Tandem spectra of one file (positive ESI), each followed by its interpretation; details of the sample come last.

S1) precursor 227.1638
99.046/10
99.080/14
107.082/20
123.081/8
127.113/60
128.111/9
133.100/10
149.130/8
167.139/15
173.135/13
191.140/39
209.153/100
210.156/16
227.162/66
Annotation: C13H23O3+; most likely C13H22O3 as [M+H]+. No structure assigned. Elutes at 2.9 min.
Assigned peaks: m/z 99.080 C6H11O+ (loss of C7H12O2); m/z 123.081 C8H11O+ (loss of C5H12O2); m/z 127.113 C8H15O+ (loss of C5H8O2); m/z 133.100 C10H13+ (loss of C3H10O3); m/z 209.153 C13H21O2+ (loss of H2O); m/z 227.162 C13H23O3+ (precursor)

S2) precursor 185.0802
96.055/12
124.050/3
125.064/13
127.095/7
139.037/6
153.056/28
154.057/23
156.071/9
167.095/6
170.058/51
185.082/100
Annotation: C9H13O4+; most likely C9H12O4 as [M+H]+. No structure assigned. Likely class: Phenols. Elutes at 2.6 min.
Assigned peaks: m/z 153.056 C8H9O3+ (loss of CH4O); m/z 185.082 C9H13O4+ (precursor)

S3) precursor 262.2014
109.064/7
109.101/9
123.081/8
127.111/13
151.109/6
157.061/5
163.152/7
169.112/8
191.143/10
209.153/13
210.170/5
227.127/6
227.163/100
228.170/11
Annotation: C13H28NO4+; most likely C13H24O4 as [M+NH4]+. No structure assigned. Elutes at 2.9 min.
Assigned peaks: m/z 109.064 C7H9O+ (loss of C6H19NO3); m/z 109.101 C8H13+ (loss of C5H15NO4); m/z 123.081 C8H11O+ (loss of C5H17NO3); m/z 127.111 C8H15O+ (loss of C5H13NO3); m/z 191.143 C13H19O+ (loss of H9NO3); m/z 209.153 C13H21O2+ (loss of 2 H2O + NH3); m/z 227.163 C13H23O3+ (loss of H2O + NH3)

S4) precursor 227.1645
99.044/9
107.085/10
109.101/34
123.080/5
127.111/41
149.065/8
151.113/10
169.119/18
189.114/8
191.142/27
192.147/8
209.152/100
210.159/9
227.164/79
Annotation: Composition C13H23O3+; not identified further. Elutes at 2.9 min.
Assigned peaks: m/z 99.044 C5H7O2+ (loss of C8H16O); m/z 107.085 C8H11+ (loss of C5H12O3); m/z 109.101 C8H13+ (loss of C5H10O3); m/z 123.080 C8H11O+ (loss of C5H12O2); m/z 127.111 C8H15O+ (loss of C5H8O2); m/z 191.142 C13H19O+ (loss of 2 H2O); m/z 209.152 C13H21O2+ (loss of H2O); m/z 227.164 C13H23O3+ (precursor)

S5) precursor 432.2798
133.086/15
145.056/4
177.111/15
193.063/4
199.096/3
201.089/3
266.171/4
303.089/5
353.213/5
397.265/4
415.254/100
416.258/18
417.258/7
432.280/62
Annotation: Composition C18H42NO10+; not identified further. This ion alone may not settle the call. Elutes at 2.5 min.
Assigned peaks: m/z 133.086 C6H13O3+; m/z 177.111 C8H17O4+; m/z 415.254 C18H39O10+ (loss of NH3); m/z 432.280 C18H42NO10+ (precursor)

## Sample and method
Sample origin: Homo sapiens
MS platform: maXis
Preparation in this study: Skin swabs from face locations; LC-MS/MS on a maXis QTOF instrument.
Material: facial skin swab
Time: day 1, 4 hours after first use
Treatment: Colgate facial cleanser
Data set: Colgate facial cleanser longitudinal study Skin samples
